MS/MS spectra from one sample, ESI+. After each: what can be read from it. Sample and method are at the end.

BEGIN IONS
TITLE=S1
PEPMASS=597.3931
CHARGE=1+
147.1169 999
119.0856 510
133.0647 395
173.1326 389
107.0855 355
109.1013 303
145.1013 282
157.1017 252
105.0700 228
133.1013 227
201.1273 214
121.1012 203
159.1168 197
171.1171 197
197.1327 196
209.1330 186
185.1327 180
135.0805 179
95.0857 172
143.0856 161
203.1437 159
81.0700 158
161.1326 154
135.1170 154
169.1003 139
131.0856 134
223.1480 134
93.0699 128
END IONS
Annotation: Ion formula C40H53O4+; adduct and structure open. Class: Prenol lipids. Estimated probability 1.00. Elutes at 633 s.

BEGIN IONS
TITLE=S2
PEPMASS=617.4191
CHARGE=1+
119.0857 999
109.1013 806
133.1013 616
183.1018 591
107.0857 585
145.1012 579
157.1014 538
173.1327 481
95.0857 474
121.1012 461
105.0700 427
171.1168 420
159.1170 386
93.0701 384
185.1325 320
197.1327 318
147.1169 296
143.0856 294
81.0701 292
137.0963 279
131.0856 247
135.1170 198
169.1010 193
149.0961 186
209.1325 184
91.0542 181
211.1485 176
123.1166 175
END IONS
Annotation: Main product ions: 183.1018 C10H15O3+, 133.1013 C10H13+, 119.0857 C9H11+, 109.1013 C8H13+. Ion formula C40H57O5+; adduct and structure open. Class: Prenol lipids. Estimated probability 0.95. Elutes at 616 s.

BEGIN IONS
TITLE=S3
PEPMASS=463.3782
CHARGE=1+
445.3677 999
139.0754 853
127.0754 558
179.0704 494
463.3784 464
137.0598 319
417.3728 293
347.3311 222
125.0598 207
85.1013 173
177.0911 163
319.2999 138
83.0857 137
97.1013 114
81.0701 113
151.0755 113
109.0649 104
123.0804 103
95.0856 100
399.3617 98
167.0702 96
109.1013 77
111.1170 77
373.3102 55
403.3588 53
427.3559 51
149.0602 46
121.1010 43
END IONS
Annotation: Ion formula C29H51O4+; adduct and structure open. Estimated probability 0.99. Elutes at 652 s.

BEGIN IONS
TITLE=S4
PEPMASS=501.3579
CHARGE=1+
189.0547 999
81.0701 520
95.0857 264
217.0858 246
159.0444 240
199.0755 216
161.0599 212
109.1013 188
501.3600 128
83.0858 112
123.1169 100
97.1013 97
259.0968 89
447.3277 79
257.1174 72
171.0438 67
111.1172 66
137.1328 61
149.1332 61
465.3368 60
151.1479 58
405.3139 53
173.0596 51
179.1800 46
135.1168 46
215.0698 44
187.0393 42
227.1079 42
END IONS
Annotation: Fragment formulas: 217.0858 C13H13O3+, 199.0755 C13H11O2+, 189.0547 C11H9O3+, 159.0444 C10H7O2+, 95.0857 C7H11+, 81.0701 C6H9+. Ion formula C31H49O5+; adduct and structure open. Class: Prenol lipids. Estimated probability 0.97. Elutes at 637 s.

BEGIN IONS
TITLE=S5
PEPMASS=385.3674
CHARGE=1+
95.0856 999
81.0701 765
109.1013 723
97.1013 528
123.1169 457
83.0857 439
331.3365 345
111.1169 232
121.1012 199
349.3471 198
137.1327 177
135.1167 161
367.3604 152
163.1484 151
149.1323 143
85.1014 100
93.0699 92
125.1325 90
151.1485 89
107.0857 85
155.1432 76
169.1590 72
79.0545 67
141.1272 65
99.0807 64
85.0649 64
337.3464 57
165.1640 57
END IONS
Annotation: Peaks explained: 109.1013 C8H13+, 97.1013 C7H13+, 95.0856 C7H11+, 81.0701 C6H9+. Ion formula C24H49O3+; adduct and structure open. Class: Fatty Acyls. Estimated probability 1.00. Elutes at 625 s.

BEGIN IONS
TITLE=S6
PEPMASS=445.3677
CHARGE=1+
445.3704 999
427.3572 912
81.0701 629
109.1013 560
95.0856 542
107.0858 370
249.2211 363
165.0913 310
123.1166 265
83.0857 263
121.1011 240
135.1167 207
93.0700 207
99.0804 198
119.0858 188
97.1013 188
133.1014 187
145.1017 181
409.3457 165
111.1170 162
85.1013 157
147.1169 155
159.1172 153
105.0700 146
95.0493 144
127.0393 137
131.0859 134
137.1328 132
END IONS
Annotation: Ion formula C29H49O3+; adduct and structure open. Estimated probability 1.00. Elutes at 626 s.

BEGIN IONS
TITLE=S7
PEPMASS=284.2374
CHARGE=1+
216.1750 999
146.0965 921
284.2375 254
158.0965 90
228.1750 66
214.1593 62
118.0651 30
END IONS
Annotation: Ion formula C20H30N+; adduct and structure open. Estimated probability 0.98. Elutes at 630 s.

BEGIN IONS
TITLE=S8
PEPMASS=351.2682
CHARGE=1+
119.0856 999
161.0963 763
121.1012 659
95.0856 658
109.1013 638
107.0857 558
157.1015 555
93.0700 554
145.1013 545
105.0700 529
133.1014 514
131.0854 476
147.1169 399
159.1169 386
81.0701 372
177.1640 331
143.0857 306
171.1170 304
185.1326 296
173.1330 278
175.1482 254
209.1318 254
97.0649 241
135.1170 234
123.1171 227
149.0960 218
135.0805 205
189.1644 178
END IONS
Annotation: Fragments: 161.0963 C11H13O+, 121.1012 C9H13+, 119.0856 C9H11+, 109.1013 C8H13+, 107.0857 C8H11+, 95.0856 C7H11+. Ion formula C25H35O+; adduct and structure open. Class: Prenol lipids. Estimated probability 1.00. Elutes at 647 s.

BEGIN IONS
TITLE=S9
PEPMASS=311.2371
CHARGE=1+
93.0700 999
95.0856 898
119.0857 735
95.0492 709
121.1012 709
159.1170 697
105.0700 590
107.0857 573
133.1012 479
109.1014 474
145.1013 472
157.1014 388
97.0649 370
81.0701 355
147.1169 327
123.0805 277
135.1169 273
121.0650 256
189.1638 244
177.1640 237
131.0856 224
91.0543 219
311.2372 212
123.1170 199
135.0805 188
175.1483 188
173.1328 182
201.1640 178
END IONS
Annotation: Ion formula C22H31O+; adduct and structure open. Estimated probability 0.99. Elutes at 633 s.
Structure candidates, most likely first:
  Desogestrel, C#CC1(O)CCC2C3CCC4=CCCCC4C3C(=C)CC21CC as [M+H]+ 7%
  CC(C=CC=C(C)C1=CC2=C(C)CCCC2(C)CCC1)=CC=O as [M+H]+ 7%
  CC(C=CC=C(C)C1=CC2=C(CCC1)CCCC2(C)C)=CC=O as [M+H]+ 6%
  CC12Cc3cocc3CC1CCC1C2CCC2(C)C1CCC2(C)O as [M+H-H2O]+ 4%
  not listed 76%

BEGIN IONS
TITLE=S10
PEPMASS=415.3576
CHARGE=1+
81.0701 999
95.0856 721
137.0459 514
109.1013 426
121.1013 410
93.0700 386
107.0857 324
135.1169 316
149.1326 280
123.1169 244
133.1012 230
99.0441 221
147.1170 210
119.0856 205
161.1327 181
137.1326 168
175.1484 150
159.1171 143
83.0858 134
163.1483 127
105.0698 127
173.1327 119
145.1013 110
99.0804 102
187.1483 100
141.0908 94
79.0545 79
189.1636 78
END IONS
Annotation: Ion formula C28H47O2+; adduct and structure open. Estimated probability 1.00. Elutes at 633 s.

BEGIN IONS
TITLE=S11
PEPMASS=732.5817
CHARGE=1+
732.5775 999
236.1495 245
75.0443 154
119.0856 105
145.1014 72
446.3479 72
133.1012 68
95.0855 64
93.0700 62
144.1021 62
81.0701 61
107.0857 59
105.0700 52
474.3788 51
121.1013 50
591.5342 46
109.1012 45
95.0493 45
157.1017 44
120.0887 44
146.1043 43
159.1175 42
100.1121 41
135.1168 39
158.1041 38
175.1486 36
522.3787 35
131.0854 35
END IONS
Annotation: Main product ions: 236.1495 C10H22NO5+, 75.0443 C3H7O2+. Fragments are those of a DGTS or DGTA betaine lipid. Mass fits DGTS 34:4, C44H77NO7, as [M+H]+. Elutes at 630 s.

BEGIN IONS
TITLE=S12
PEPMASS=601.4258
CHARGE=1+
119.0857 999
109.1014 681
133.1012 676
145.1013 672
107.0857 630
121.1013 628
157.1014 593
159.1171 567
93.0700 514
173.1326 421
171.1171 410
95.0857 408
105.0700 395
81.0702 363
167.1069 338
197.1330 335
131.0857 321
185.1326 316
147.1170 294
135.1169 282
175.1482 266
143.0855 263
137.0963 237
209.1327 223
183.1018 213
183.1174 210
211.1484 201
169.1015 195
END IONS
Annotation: Ion formula C40H57O4+; adduct and structure open. Estimated probability 1.00. Elutes at 634 s.

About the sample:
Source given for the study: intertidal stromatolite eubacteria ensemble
Mass spectrometer: Q Exactive
Preparation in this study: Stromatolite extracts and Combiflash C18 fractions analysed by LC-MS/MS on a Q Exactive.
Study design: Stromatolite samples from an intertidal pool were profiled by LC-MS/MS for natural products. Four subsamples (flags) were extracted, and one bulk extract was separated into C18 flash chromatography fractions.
Material: stromatolite
Setting: intertidal pool
Flag: 3
Title: South African Stromatolites 03/18 Scoenmakerskop
Repository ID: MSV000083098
